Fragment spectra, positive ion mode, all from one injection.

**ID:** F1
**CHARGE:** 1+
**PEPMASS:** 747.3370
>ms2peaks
747.3360[100] <C38H45F2N8O6+ (precursor)>,
357.1130[21],
329.1150[5],
245.1678[12],
245.1299[6],
244.1652[89] <C11H22N3O3+>,
244.1291[7],
232.0639[11],
229.1538[16],
226.1547[12],
217.1342[12] <C10H18FN2O2+>,
211.1446[6],
183.1471[8],
155.0801[7] <C7H11N2O2+>,
147.1116[20] <C6H15N2O2+>,
129.1017[13] <C6H13N2O+>,
84.0798[10] <C5H10N+>,
70.0641[55] <C4H8N+>
//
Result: Formula only (level 4): C38H44F2N8O6, [M+H]+. RT = 5.5 min

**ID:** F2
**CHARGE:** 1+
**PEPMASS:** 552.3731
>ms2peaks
552.3748[100] <C28H50N5O6+ (precursor)>,
439.2885[3],
342.2384[6],
324.2276[10],
306.2173[3],
276.1987[5],
275.1958[4] <C13H27N2O4+>,
230.1572[11],
229.1543[87],
212.1472[4],
211.1436[37],
184.1523[5],
183.1486[52],
126.0543[6] <C6H8NO2+>,
116.0698[6] <C5H10NO2+>,
98.0591[5] <C5H8NO+>,
86.0953[23] <C5H12N+>,
70.0642[52] <C4H8N+>
//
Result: C28H50N5O6+; most likely C28H49N5O6 as [M+H]+. No structure assigned. Class: Carboxylic acids and derivatives. RT = 5.5 min.
Structure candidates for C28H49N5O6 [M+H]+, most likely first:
CC(C)CC(N)C(=O)N1CCCC1C(=O)NC(CC(C)C)C(=O)N1CCCC1C(=O)NC(CC(C)C)C(=O)O, p=23%
CCC(C)C(N)C(=O)N1CCCC1C(=O)NC(C(=O)N1CCCC1C(=O)NC(C(=O)O)C(C)CC)C(C)CC (in silico), p=8%
something else, p=69%

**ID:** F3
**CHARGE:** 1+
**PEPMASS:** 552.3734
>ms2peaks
552.3746[100] <C28H50N5O6+ (precursor)>,
342.2376[7] <C17H32N3O4+>,
324.2269[9] <C17H30N3O3+>,
306.2180[3],
276.1989[4],
275.1960[4] <C13H27N2O4+>,
230.1569[9],
229.1539[78],
212.1468[4],
211.1436[36],
184.1519[4],
183.1482[50],
126.0542[5] <C6H8NO2+>,
116.0695[4] <C5H10NO2+>,
98.0593[5] <C5H8NO+>,
86.0957[20] <C5H12N+>,
70.0640[49] <C4H8N+>
//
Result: C28H50N5O6+; most likely C28H49N5O6 as [M+H]+. No structure assigned. Class: Carboxylic acids and derivatives. RT = 5.5 min.
Structure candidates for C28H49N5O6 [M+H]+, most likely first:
CC(C)CC(N)C(=O)N1CCCC1C(=O)NC(CC(C)C)C(=O)N1CCCC1C(=O)NC(CC(C)C)C(=O)O, p=23%
CCC(C)C(N)C(=O)N1CCCC1C(=O)NC(C(=O)N1CCCC1C(=O)NC(C(=O)O)C(C)CC)C(C)CC (in silico), p=8%
something else, p=69%

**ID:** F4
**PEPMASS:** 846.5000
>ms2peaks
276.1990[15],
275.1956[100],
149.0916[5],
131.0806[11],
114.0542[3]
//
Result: No confident match or formula. RT = 5.5 min

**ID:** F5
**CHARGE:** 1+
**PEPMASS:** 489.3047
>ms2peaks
489.3069[100] <C26H41N4O5+ (precursor)>,
377.2253[3],
376.2233[19],
326.2098[5] <C21H28NO2+>,
324.2294[10],
279.1711[9] <C18H21N3+•>,
229.1541[10],
211.1434[26],
184.1518[9],
183.1491[74],
173.1277[3],
126.0549[5] <C6H8NO2+>,
120.0796[7],
116.0699[4] <C5H10NO2+>,
98.0596[6] <C5H8NO+>,
86.0956[34] <C5H12N+>,
71.0672[4],
70.0640[57] <C4H8N+>
//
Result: C26H41N4O5+; most likely C26H40N4O5 as [M+H]+. No structure assigned. Class: Polypeptides. RT = 5.5 min.
Structure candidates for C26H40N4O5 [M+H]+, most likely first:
CCC(C)C(NC(=O)C(NC(=O)C1CCCN1C(=O)C(N)Cc1ccccc1)C(C)CC)C(=O)O (in silico), p=8%
CCC(C)C(NC(=O)C1CCCN1C(=O)C(N)Cc1ccccc1)C(=O)NC(CC(C)C)C(=O)O (in silico), p=4%
CCC(C)C(NC(=O)C(CC(C)C)NC(=O)C1CCCN1C(=O)C(N)Cc1ccccc1)C(=O)O (in silico), p=3%
something else, p=85%

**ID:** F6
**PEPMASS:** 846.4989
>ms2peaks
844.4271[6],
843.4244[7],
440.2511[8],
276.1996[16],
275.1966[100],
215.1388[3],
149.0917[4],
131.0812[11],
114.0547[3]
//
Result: No annotation. RT = 5.6 min

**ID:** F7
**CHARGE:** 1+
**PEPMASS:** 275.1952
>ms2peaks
275.1968[55] <C13H27N2O4+ (precursor)>,
257.1862[10],
211.1435[4],
183.1493[3],
149.0914[44] <C5H13N2O3+>,
132.0827[4],
132.0646[6] <C5H10NO3+>,
131.0809[100] <C5H11N2O2+>,
127.1118[8] <C8H15O+>,
116.0697[46] <C5H10NO2+>,
115.0579[4],
114.0542[43] <C5H8NO2+>,
113.0707[5] <C5H9N2O+>,
86.0956[10] <C5H12N+>,
86.0593[42] <C4H8NO+>,
85.0753[12] <C4H9N2+>,
70.0643[45] <C4H8N+>,
68.0488[6] <C4H6N+>
//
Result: The ion is C13H27N2O4+. Class: Carboxylic acids and derivatives. RT = 5.6 min

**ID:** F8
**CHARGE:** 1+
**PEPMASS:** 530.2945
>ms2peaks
530.2972[55] <C27H40N5O6+ (precursor)>,
376.2227[6],
302.1502[9],
284.1342[7] <C11H18N5O4+>,
230.1574[12],
229.1545[100],
217.1327[5] <C13H17N2O+>,
186.1228[7] <C8H16N3O2+>,
183.1490[6],
155.0809[37] <C7H11N2O2+>,
132.1017[4],
128.0888[4],
127.0860[43] <C6H11N2O+>,
120.0800[10],
116.0704[3],
86.0952[6] <C5H12N+>,
70.0643[44] <C4H8N+>
//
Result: C27H40N5O6+; most likely C27H39N5O6 as [M+H]+. No structure assigned. Class: Polypeptides. RT = 5.6 min.
Structure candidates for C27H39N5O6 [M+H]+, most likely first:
CCC(C)C(NC(=O)C1CCCN1C(=O)C(Cc1ccccc1)NC(=O)C1CCCN1C(=O)CN)C(=O)O, p=49%
CC(C)CC(NC(=O)C1CCCN1C(=O)C(Cc1ccccc1)NC(=O)C1CCCN1C(=O)CN)C(=O)O, p=21%
something else, p=30%

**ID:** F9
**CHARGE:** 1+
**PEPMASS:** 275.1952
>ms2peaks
275.1960[49] <C13H27N2O4+ (precursor)>,
257.1856[8] <C13H25N2O3+ (loss of H2O)>,
229.1547[7],
211.1434[8],
183.1483[6],
149.0916[40] <C5H13N2O3+>,
132.1007[5] <C6H14NO2+>,
132.0652[7] <C5H10NO3+>,
131.0809[100] <C5H11N2O2+>,
127.1121[9],
116.0698[37] <C5H10NO2+>,
115.0575[4],
114.0539[44] <C5H8NO2+>,
86.0957[16] <C5H12N+>,
86.0590[39] <C4H8NO+>,
85.0755[11] <C4H9N2+>,
70.0640[50] <C4H8N+>,
68.0487[4] <C4H6N+>
//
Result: C13H27N2O4+; most likely C13H26N2O4 as [M+H]+. No structure assigned. Class: Carboxylic acids and derivatives. RT = 5.6 min.
Structure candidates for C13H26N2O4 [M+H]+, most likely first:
CCCCCCCC(=O)N(O)CCCC(N)C(=O)O (in silico), p=13%
something else, p=87%

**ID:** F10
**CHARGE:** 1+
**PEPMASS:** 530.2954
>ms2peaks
530.2973[51] <C27H40N5O6+ (precursor)>,
376.2216[5] <C20H30N3O4+>,
302.1492[7] <C16H20N3O3+>,
284.1330[8] <C11H18N5O4+>,
230.1569[13],
229.1542[100],
219.1341[4],
217.1318[4] <C13H17N2O+>,
214.1191[5],
186.1230[9] <C8H16N3O2+>,
183.1486[9],
156.0827[3],
155.0811[43] <C7H11N2O2+>,
132.1013[4] <C6H14NO2+>,
127.0863[47] <C6H11N2O+>,
120.0798[9],
86.0956[8] <C5H12N+>,
70.0640[40] <C4H8N+>
//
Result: C27H40N5O6+; most likely C27H39N5O6 as [M+H]+. No structure assigned. Class: Polypeptides. RT = 5.6 min.
Structure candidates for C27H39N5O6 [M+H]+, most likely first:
CCC(C)C(NC(=O)C1CCCN1C(=O)C(Cc1ccccc1)NC(=O)C1CCCN1C(=O)CN)C(=O)O, p=49%
CC(C)CC(NC(=O)C1CCCN1C(=O)C(Cc1ccccc1)NC(=O)C1CCCN1C(=O)CN)C(=O)O, p=21%
something else, p=30%

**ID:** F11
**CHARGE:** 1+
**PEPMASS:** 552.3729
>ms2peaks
552.3741[100] <C28H50N5O6+ (precursor)>,
342.2381[5],
324.2271[9] <C17H30N3O3+>,
306.2174[3],
230.1572[9],
229.1540[81],
212.1467[4],
211.1434[34],
184.1519[5],
183.1484[49],
126.0544[4] <C6H8NO2+>,
98.0591[4] <C5H8NO+>,
86.0955[19] <C5H12N+>,
70.0640[45] <C4H8N+>
//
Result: C28H50N5O6+; most likely C28H49N5O6 as [M+H]+. No structure assigned. Class: Carboxylic acids and derivatives. RT = 5.6 min.
Structure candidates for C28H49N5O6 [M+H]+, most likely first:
CC(C)CC(N)C(=O)N1CCCC1C(=O)NC(CC(C)C)C(=O)N1CCCC1C(=O)NC(CC(C)C)C(=O)O, p=23%
CCC(C)C(N)C(=O)N1CCCC1C(=O)NC(C(=O)N1CCCC1C(=O)NC(C(=O)O)C(C)CC)C(C)CC (in silico), p=8%
something else, p=69%

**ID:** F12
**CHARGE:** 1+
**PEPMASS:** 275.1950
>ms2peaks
275.1962[55] <C13H27N2O4+ (precursor)>,
257.1857[9] <C13H25N2O3+ (loss of H2O)>,
229.1528[7],
211.1440[13],
183.1486[8],
149.0912[44] <C5H13N2O3+>,
132.0832[8],
132.0647[8] <C5H10NO3+>,
131.0807[100] <C5H11N2O2+>,
127.1112[10] <C8H15O+>,
116.0699[38] <C5H10NO2+>,
114.0544[41] <C5H8NO2+>,
103.0873[5],
86.0955[28] <C5H12N+>,
86.0594[51] <C4H8NO+>,
85.0746[14] <C4H9N2+>,
71.0668[5],
70.0641[68] <C4H8N+>
//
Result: C13H27N2O4+; most likely C13H26N2O4 as [M+H]+. No structure assigned. Class: Carboxylic acids and derivatives. RT = 5.6 min.
Structure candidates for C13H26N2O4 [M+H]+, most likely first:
CCCCCCCC(=O)N(O)CCCC(N)C(=O)O (in silico), p=13%
something else, p=87%

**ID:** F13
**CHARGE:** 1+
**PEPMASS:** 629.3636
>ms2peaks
629.3645[100] <C32H49N6O7+ (precursor)>,
627.3458[9],
329.2247[8],
328.2230[47],
302.1482[8] <C16H20N3O3+>,
284.1385[17] <C16H18N3O2+>,
245.1280[8] <C14H17N2O2+>,
231.1708[13],
229.1543[14],
217.1321[15] <C13H17N2O+>,
211.1438[40],
184.1509[10],
183.1486[89],
155.0807[61] <C7H11N2O2+>,
127.0857[45] <C6H11N2O+>,
120.0797[14],
86.0955[16] <C5H12N+>,
70.0641[51] <C4H8N+>
//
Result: C32H49N6O7+; most likely C32H48N6O7 as [M+H]+. No structure assigned. Class: Polypeptides. RT = 5.6 min.
Structure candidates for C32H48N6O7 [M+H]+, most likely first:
CCC(C)C(NC(=O)C1CCCN1C(=O)C(Cc1ccccc1)NC(=O)C1CCCN1C(=O)CN)C(=O)NC(C(=O)O)C(C)C, p=44%
CC(C)CC(NC(=O)C1CCCN1C(=O)C(Cc1ccccc1)NC(=O)C1CCCN1C(=O)CN)C(=O)NC(C(=O)O)C(C)C (in silico), p=7%
something else, p=49%

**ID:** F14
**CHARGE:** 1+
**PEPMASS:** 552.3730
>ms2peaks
552.3741[100] <C28H50N5O6+ (precursor)>,
342.2381[5],
324.2272[8] <C17H30N3O3+>,
306.2168[3] <C17H28N3O2+>,
230.1573[10],
229.1539[81],
212.1466[4],
211.1432[34],
184.1516[5],
183.1484[47],
126.0540[4] <C6H8NO2+>,
98.0591[4] <C5H8NO+>,
86.0954[19] <C5H12N+>,
70.0640[44] <C4H8N+>
//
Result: C28H50N5O6+; most likely C28H49N5O6 as [M+H]+. No structure assigned. Class: Carboxylic acids and derivatives. RT = 5.7 min.
Structure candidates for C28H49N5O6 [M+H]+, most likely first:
CC(C)CC(N)C(=O)N1CCCC1C(=O)NC(CC(C)C)C(=O)N1CCCC1C(=O)NC(CC(C)C)C(=O)O, p=23%
CCC(C)C(N)C(=O)N1CCCC1C(=O)NC(C(=O)N1CCCC1C(=O)NC(C(=O)O)C(C)CC)C(C)CC (in silico), p=8%
something else, p=69%

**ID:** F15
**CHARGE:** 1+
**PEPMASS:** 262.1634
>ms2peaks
262.1640[28] <C12H24NO5+ (precursor)>,
244.1539[31] <C12H22NO4+ (loss of H2O)>,
233.1646[6],
125.0952[20] <C8H13O+>,
120.0647[75] <C4H10NO3+>,
103.0567[9],
102.0541[100] <C4H8NO2+>,
97.1003[13] <C7H13+>,
87.0429[10] <C4H7O2+>,
84.0436[9] <C4H6NO+>,
79.0528[4]
//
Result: C12H24NO5+; most likely C12H23NO5 as [M+H]+. No structure assigned. RT = 5.7 min

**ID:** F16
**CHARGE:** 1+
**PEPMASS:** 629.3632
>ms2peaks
629.3630[100] <C32H49N6O7+ (precursor)>,
627.3466[7],
329.2252[8],
328.2225[44],
302.1491[7] <C16H20N3O3+>,
284.1378[18] <C16H18N3O2+>,
245.1277[10] <C14H17N2O2+>,
231.1691[15] <C11H23N2O3+>,
229.1541[16],
217.1320[14] <C13H17N2O+>,
211.1432[39],
184.1513[13],
183.1486[89],
155.0806[60] <C7H11N2O2+>,
127.0860[44] <C6H11N2O+>,
120.0799[15],
86.0956[13] <C5H12N+>,
70.0639[49] <C4H8N+>
//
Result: C32H49N6O7+; most likely C32H48N6O7 as [M+H]+. No structure assigned. Class: Polypeptides. RT = 5.7 min.
Structure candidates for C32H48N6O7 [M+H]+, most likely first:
CCC(C)C(NC(=O)C1CCCN1C(=O)C(Cc1ccccc1)NC(=O)C1CCCN1C(=O)CN)C(=O)NC(C(=O)O)C(C)C, p=44%
CC(C)CC(NC(=O)C1CCCN1C(=O)C(Cc1ccccc1)NC(=O)C1CCCN1C(=O)CN)C(=O)NC(C(=O)O)C(C)C (in silico), p=7%
something else, p=49%

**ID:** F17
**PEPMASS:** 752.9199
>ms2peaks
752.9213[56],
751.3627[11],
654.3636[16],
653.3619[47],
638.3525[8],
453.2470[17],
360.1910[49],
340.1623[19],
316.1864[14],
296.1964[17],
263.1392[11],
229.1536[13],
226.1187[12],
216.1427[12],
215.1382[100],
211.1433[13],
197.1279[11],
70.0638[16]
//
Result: Unassigned. RT = 5.7 min

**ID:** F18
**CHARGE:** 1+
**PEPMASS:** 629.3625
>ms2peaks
629.3643[89] <C32H49N6O7+ (precursor)>,
329.2245[7],
328.2229[39],
302.1500[6],
284.1388[17] <C16H18N3O2+>,
245.1292[7],
231.1700[15] <C11H23N2O3+>,
229.1542[9],
217.1333[9] <C13H17N2O+>,
211.1438[32],
184.1521[10],
183.1487[100],
156.0832[5],
155.0813[60] <C7H11N2O2+>,
127.0861[36] <C6H11N2O+>,
120.0801[14],
86.0955[11] <C5H12N+>,
70.0641[40] <C4H8N+>
//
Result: C32H49N6O7+; most likely C32H48N6O7 as [M+H]+. No structure assigned. Class: Polypeptides. RT = 5.7 min.
Structure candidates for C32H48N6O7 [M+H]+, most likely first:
CCC(C)C(NC(=O)C1CCCN1C(=O)C(Cc1ccccc1)NC(=O)C1CCCN1C(=O)CN)C(=O)NC(C(=O)O)C(C)C, p=44%
CC(C)CC(NC(=O)C1CCCN1C(=O)C(Cc1ccccc1)NC(=O)C1CCCN1C(=O)CN)C(=O)NC(C(=O)O)C(C)C (in silico), p=7%
something else, p=49%

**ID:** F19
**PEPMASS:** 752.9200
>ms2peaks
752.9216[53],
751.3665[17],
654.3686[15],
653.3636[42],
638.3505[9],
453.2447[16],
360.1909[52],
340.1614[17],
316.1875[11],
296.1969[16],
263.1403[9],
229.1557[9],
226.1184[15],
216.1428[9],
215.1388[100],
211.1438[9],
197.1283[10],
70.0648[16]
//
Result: Unassigned. RT = 5.8 min

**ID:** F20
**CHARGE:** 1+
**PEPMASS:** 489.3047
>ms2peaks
489.3069[100] <C26H41N4O5+ (precursor)>,
376.2224[7],
358.2139[5] <C25H28NO+>,
342.2377[8] <C17H32N3O4+>,
324.2264[6] <C17H30N3O3+>,
279.1703[10],
245.1250[11],
229.1556[7],
217.1326[9] <C13H17N2O+>,
211.1442[18],
184.1511[6],
183.1490[58],
170.0609[5],
159.0907[12] <C10H11N2+>,
120.0810[30],
116.0698[11] <C5H10NO2+>,
86.0959[39] <C5H12N+>,
70.0641[73] <C4H8N+>
//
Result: C26H41N4O5+; most likely C26H40N4O5 as [M+H]+. No structure assigned. Class: Polypeptides. RT = 5.8 min.
Structure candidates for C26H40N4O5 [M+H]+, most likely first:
CCC(C)C(NC(=O)C(NC(=O)C1CCCN1C(=O)C(N)Cc1ccccc1)C(C)CC)C(=O)O (in silico), p=8%
CCC(C)C(NC(=O)C1CCCN1C(=O)C(N)Cc1ccccc1)C(=O)NC(CC(C)C)C(=O)O (in silico), p=4%
CCC(C)C(NC(=O)C(CC(C)C)NC(=O)C1CCCN1C(=O)C(N)Cc1ccccc1)C(=O)O (in silico), p=3%
something else, p=85%

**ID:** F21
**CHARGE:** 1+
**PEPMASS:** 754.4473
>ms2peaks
754.4496[100] <C39H60N7O8+ (precursor)>,
552.3773[8] <C33H50N3O4+>,
395.2651[7],
361.1959[16],
360.1920[92] <C20H22N7+>,
297.1991[10],
296.1974[55],
264.1412[12],
263.1388[72] <C14H19N2O3+>,
229.1548[19],
215.1377[11] <C10H19N2O3+>,
211.1442[9],
198.1309[8],
197.1284[78] <C10H17N2O2+>,
183.1501[13],
169.1331[36] <C9H17N2O+>,
126.0540[7] <C6H8NO2+>,
70.0641[29] <C4H8N+>
//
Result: C39H60N7O8+; most likely C39H59N7O8 as [M+H]+. No structure assigned. Class: Polypeptides. RT = 5.9 min.
Structure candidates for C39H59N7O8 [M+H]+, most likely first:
CC(C)C(N)C(=O)N1CCCC1C(=O)NC(C(=O)NC(C(=O)N1CCCC1C(=O)N1CCCC1C(=O)NC(Cc1ccccc1)C(=O)O)C(C)C)C(C)C (in silico), p=12%
something else, p=88%

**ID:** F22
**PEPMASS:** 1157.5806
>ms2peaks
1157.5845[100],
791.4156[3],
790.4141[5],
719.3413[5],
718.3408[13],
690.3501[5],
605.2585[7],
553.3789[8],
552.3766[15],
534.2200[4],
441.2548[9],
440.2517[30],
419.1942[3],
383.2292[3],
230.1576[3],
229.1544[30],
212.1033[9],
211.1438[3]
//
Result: No confident match or formula. RT = 5.9 min

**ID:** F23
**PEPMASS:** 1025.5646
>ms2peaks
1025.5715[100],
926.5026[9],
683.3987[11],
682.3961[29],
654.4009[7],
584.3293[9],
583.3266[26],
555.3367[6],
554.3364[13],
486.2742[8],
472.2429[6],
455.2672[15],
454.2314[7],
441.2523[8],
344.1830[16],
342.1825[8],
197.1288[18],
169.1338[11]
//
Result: Unknown. RT = 5.9 min

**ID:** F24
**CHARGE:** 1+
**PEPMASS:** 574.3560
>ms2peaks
574.3577[100] <C28H49N5NaO6+ (precursor)>,
572.3437[13],
473.2790[4],
462.2771[13],
461.2748[53],
460.2909[4],
376.2239[4] <C25H30NO2+>,
365.2248[4],
364.2206[16] <C19H30N3O4+>,
346.2063[3] <C14H28N5O5+>,
318.2176[11] <C21H29NNa+>,
251.1367[6],
245.1289[4],
229.1561[11],
217.1337[7],
197.1274[4] <C10H17N2O2+>,
120.0810[11],
70.0645[17] <C4H8N+>
//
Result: C28H49N5NaO6+; most likely C28H49N5O6 as [M+Na]+. No structure assigned. RT = 5.9 min.
Structure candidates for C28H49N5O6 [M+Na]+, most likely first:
CCC(C)C(N)C(=O)N1CCCC1C(=O)NC(C(=O)N1CCCC1C(=O)NC(C(=O)O)C(C)CC)C(C)CC (in silico), p=9%
CC(C)CC(N)C(=O)N1CCCC1C(=O)NC(CC(C)C)C(=O)N1CCCC1C(=O)NC(CC(C)C)C(=O)O, p=5%
something else, p=86%

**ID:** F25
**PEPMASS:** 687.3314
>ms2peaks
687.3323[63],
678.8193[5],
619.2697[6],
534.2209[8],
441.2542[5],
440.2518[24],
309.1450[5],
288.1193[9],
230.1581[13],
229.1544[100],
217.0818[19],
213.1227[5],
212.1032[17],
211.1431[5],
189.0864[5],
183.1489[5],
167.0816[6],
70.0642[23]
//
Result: Unknown. RT = 6.0 min

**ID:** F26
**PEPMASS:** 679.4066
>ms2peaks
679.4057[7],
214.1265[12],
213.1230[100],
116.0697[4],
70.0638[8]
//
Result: No confident match or formula. RT = 6.0 min

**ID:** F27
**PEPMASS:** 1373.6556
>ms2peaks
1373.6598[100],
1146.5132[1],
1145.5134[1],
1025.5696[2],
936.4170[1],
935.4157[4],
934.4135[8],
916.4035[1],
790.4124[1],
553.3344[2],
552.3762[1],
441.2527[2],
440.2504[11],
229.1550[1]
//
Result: Unknown. RT = 6.0 min

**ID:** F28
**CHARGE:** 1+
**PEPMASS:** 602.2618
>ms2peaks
602.2647[49] <C29H40N5O7S+ (precursor)>,
488.2057[10],
487.2021[41],
460.2109[6],
459.2066[20] <C28H31N2O2S+>,
361.1951[12],
360.1921[65] <C16H30N3O4S+>,
340.1327[19],
263.1390[12],
257.0966[10],
245.1288[20],
218.1371[13],
217.1335[100],
215.0856[9] <C5H15N2O7+>,
167.0812[27] <C8H11N2O2+>,
120.0808[12],
116.0699[49] <C5H10NO2+>,
70.0642[87] <C4H8N+>
//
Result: C29H40N5O7S+; most likely C29H39N5O7S as [M+H]+. No structure assigned. Class: Polypeptides. RT = 6.0 min.
Structure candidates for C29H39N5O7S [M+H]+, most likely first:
CSCCC(NC(=O)C1CCC(=O)N1)C(=O)N1CCCC1C(=O)NC(Cc1ccccc1)C(=O)N1CCCC1C(=O)O (in silico), p=17%
something else, p=83%

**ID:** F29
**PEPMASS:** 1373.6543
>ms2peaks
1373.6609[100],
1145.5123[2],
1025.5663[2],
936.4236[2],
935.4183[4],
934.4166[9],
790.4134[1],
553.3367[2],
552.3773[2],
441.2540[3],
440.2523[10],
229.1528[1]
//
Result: Not annotated. RT = 6.0 min

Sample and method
Species: Burkholderia
Instrument: impact
Preparation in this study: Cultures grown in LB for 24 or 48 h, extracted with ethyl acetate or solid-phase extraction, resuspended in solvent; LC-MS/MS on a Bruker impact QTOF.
Medium: LB
Extract: solid-phase extraction
Strain: Burkholderia multivorans ATCC 17616
Time: 24 h
Project: Burkholderia trimethoprim LB
Tags: Burkholderia, Trimethoprim
Accession: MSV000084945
